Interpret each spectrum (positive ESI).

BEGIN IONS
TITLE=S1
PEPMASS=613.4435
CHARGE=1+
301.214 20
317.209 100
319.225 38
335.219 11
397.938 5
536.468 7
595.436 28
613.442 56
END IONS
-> Likely formula C36H62O6 ([M+Na]+, ion C36H62NaO6+). Class: Fatty Acyls. tR 502 s.
Peak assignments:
301.214 C18H30NaO2+
317.209 C18H30NaO3+
319.225 C18H32NaO3+
335.219 C18H32NaO4+
613.442 precursor

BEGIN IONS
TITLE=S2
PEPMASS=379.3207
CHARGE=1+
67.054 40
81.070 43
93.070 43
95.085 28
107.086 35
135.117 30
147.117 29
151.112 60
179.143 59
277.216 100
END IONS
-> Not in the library, but it fragments like FA 18:3;O offset by +84.0939 = +C6H12. Formula C24H42O3, [M+H]+. Suggests C6H12 more (longer chain). Treat the relationship as a lead only. tR 537 s.
Peak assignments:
67.054 C5H7+
81.070 C6H9+
93.070 C7H9+
95.085 C7H11+
107.086 C8H11+
135.117 C10H15+
147.117 C11H15+
151.112 C10H15O+
179.143 C12H19O+
277.216 C18H29O2+ loss of C6H14O

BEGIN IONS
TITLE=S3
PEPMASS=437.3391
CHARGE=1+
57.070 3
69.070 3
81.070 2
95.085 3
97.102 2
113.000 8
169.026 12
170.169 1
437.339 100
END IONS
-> Composition C28H46NaO2+; not identified further. Class: Steroids and steroid derivatives. Another ion of the same compound would help confirm this. tR 520 s.
Peak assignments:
57.070 C4H9+
69.070 C5H9+
81.070 C6H9+
95.085 C7H11+
97.102 C7H13+
169.026 C9H6NaO2+
437.339 precursor

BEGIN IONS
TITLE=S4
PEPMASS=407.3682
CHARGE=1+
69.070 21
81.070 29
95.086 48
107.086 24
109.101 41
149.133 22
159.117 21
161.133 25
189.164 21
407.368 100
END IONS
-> Composition C30H47+; not identified further. tR 515 s.
Peak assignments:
69.070 C5H9+
81.070 C6H9+
95.086 C7H11+
107.086 C8H11+
109.101 C8H13+
149.133 C11H17+
159.117 C12H15+
161.133 C12H17+
189.164 C14H21+
407.368 precursor

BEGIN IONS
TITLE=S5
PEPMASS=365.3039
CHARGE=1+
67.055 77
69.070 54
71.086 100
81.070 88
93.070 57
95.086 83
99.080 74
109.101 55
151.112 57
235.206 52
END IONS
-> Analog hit: FA 18:1;O2 | [M+H-H2O]+ | delta +68.0626 | +C5H8. Ion formula C23H41O3+. The link is tentative. tR 522 s.
Peak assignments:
67.055 C5H7+
69.070 C5H9+
71.086 C5H11+
81.070 C6H9+
93.070 C7H9+
95.086 C7H11+
99.080 C6H11O+
109.101 C8H13+
151.112 C10H15O+
235.206 C16H27O+ loss of C7H14O2

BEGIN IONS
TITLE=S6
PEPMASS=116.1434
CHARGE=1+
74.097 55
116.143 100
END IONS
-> Likely formula C7H17N ([M+H]+, ion C7H18N+). Class: Organonitrogen compounds. tR 706 s.
Peak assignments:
74.097 C4H12N+ loss of C3H6
116.143 precursor

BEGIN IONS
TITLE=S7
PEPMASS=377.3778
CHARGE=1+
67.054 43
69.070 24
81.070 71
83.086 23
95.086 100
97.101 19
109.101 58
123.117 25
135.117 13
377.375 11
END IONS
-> Precursor ion composition C26H49O+; no structure assigned. tR 544 s.
Peak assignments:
67.054 C5H7+
69.070 C5H9+
81.070 C6H9+
83.086 C6H11+
95.086 C7H11+
97.101 C7H13+
109.101 C8H13+
123.117 C9H15+
135.117 C10H15+
377.375 precursor

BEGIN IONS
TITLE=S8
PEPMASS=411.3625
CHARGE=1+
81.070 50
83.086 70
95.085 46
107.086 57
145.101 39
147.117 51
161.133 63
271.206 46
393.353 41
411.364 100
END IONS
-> Composition C29H47O+; not identified further. Class: Steroids and steroid derivatives. tR 511 s.
Peak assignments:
81.070 C6H9+
83.086 C6H11+
95.085 C7H11+
107.086 C8H11+
145.101 C11H13+
147.117 C11H15+
161.133 C12H17+
271.206 C19H27O+ loss of C10H20
393.353 C29H45+ loss of H2O
411.364 precursor

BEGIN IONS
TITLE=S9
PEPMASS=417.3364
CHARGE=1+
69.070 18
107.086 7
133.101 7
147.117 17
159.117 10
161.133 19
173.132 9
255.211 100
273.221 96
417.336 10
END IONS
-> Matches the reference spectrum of Tigogenin. Formula C27H44O3, ion [M+H]+, structure CC1CCC2(OC1)OC1CC3C4CCC5CC(O)CCC5(C)C4CCC3(C)C1C2C. Class: Prenol lipids. tR 509 s.
Peak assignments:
69.070 C5H9+
107.086 C8H11+
133.101 C10H13+
147.117 C11H15+
159.117 C12H15+
161.133 C12H17+
173.132 C13H17+
255.211 C19H27+ loss of C8H18O3
273.221 C19H29O+ loss of C8H16O2
417.336 precursor

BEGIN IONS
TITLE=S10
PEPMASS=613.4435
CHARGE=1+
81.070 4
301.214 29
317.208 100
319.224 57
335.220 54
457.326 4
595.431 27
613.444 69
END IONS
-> Likely formula C36H62O6 ([M+Na]+, ion C36H62NaO6+). Class: Fatty Acyls. tR 525 s.
Peak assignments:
81.070 C6H9+
301.214 C18H30NaO2+
317.208 C18H30NaO3+
319.224 C18H32NaO3+
335.220 C18H32NaO4+
613.444 precursor

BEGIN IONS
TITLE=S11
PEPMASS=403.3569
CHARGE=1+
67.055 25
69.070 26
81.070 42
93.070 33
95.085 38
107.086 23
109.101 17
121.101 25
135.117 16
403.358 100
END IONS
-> Composition C27H47O2+; not identified further. tR 528 s.
Peak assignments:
67.055 C5H7+
69.070 C5H9+
81.070 C6H9+
93.070 C7H9+
95.085 C7H11+
107.086 C8H11+
109.101 C8H13+
135.117 C10H15+
403.358 precursor

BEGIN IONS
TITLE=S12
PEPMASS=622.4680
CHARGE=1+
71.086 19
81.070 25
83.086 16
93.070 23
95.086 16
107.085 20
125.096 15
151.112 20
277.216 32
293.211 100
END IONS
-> Likely formula C36H60O7 ([M+NH4]+, ion C36H64NO7+). tR 513 s.
Peak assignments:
71.086 C5H11+
81.070 C6H9+
83.086 C6H11+
93.070 C7H9+
95.086 C7H11+
107.085 C8H11+
125.096 C8H13O+
151.112 C10H15O+
277.216 C18H29O2+
293.211 C18H29O3+

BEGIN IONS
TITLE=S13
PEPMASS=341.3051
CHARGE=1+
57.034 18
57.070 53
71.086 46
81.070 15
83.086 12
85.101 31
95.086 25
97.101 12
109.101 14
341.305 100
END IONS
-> Composition C21H41O3+; not identified further. Class: Glycerolipids. tR 510 s.
Peak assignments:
57.034 C3H5O+
57.070 C4H9+
71.086 C5H11+
81.070 C6H9+
83.086 C6H11+
85.101 C6H13+
95.086 C7H11+
97.101 C7H13+
109.101 C8H13+
341.305 precursor

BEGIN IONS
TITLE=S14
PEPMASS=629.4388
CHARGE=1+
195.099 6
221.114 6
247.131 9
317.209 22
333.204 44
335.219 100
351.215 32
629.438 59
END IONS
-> Likely formula C36H62O7 ([M+Na]+, ion C36H62NaO7+). tR 508 s.
Peak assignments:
195.099 C9H16NaO3+
221.114 C11H18NaO3+
247.131 C13H20NaO3+
317.209 C18H30NaO3+
333.204 C18H30NaO4+
335.219 C18H32NaO4+
351.215 C18H32NaO5+
629.438 precursor
Candidates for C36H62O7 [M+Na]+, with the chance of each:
CCCCCC1OC1CC=CCCCCCCCC(=O)OOC(=O)CCCCCCCC1OC1CC1OC1CCCCC (in silico) 9%
CCCCCC1OC1CC=CCCCCCCCC(=O)OOOC(=O)CCCCCCCC=CCC1OC1CCCCC (in silico) 7%
something else 84%

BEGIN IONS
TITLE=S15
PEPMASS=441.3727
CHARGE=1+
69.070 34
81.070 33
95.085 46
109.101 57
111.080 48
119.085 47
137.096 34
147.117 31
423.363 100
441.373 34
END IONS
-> Composition C30H49O2+; not identified further. Class: Steroids and steroid derivatives. tR 534 s.
Peak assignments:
69.070 C5H9+
81.070 C6H9+
95.085 C7H11+
109.101 C8H13+
111.080 C7H11O+
119.085 C9H11+
137.096 C9H13O+
147.117 C11H15+
423.363 C30H47O+ loss of H2O
441.373 precursor

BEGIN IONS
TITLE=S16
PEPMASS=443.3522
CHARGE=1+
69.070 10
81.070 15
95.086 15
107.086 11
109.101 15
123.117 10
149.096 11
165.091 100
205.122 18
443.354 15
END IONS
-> Composition C29H47O3+; not identified further. Class: Prenol lipids. tR 506 s.
Peak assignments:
69.070 C5H9+
81.070 C6H9+
95.086 C7H11+
107.086 C8H11+
109.101 C8H13+
123.117 C9H15+
149.096 C10H13O+
165.091 C10H13O2+
205.122 C13H17O2+
443.354 precursor

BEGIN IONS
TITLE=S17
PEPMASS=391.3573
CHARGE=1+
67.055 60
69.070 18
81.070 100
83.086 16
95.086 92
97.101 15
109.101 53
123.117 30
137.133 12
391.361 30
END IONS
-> Composition C26H47O2+; not identified further. Class: Fatty Acyls. tR 521 s.
Peak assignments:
67.055 C5H7+
69.070 C5H9+
81.070 C6H9+
83.086 C6H11+
95.086 C7H11+
97.101 C7H13+
109.101 C8H13+
123.117 C9H15+
137.133 C10H17+
391.361 precursor

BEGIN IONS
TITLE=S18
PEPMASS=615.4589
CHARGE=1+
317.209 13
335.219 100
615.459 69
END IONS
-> Composition C36H64NaO6+; not identified further. Class: Fatty Acyls. tR 525 s.
Peak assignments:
317.209 C18H30NaO3+
335.219 C18H32NaO4+
615.459 precursor

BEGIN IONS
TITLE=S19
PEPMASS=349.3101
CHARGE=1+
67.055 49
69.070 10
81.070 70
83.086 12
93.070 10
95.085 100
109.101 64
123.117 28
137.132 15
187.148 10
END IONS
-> Composition C23H41O2+; not identified further. tR 512 s.
Peak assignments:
67.055 C5H7+
69.070 C5H9+
81.070 C6H9+
83.086 C6H11+
93.070 C7H9+
95.085 C7H11+
109.101 C8H13+
123.117 C9H15+
137.132 C10H17+
187.148 C14H19+ loss of C9H22O2

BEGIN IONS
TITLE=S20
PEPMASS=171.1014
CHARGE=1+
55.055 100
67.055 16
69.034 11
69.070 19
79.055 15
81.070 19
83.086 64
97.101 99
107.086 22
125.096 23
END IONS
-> Composition C9H15O3+; not identified further. Class: Lactones. tR 528 s.
Peak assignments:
55.055 C4H7+ loss of C5H8O3
67.055 C5H7+ loss of C4H8O3
69.034 C4H5O+ loss of C5H10O2
69.070 C5H9+ loss of C4H6O3
79.055 C6H7+ loss of C3H8O3
81.070 C6H9+ loss of C3H6O3
83.086 C6H11+ loss of C3H4O3
97.101 C7H13+ loss of C2H2O3
107.086 C8H11+ loss of CH2O2 + H2O
125.096 C8H13O+ loss of CH2O2

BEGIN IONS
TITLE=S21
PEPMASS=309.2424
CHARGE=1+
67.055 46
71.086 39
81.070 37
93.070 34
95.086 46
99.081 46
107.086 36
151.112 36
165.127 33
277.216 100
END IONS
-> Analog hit: FA 18:3;O | [M+H]+ | delta +14.0157 | +CH2. So [M+H]+ of C19H32O3. Likely change: one more CH2 (methylated form or homolog). The scaffold is a hypothesis. tR 511 s.
Peak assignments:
67.055 C5H7+
71.086 C5H11+
81.070 C6H9+
93.070 C7H9+
95.086 C7H11+
99.081 C6H11O+
107.086 C8H11+
151.112 C10H15O+ loss of C9H18O2
165.127 C11H17O+ loss of C8H16O2
277.216 C18H29O2+ loss of CH4O

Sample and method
Source given for the study: environmental samples
Instrument: Q Exactive
Preparation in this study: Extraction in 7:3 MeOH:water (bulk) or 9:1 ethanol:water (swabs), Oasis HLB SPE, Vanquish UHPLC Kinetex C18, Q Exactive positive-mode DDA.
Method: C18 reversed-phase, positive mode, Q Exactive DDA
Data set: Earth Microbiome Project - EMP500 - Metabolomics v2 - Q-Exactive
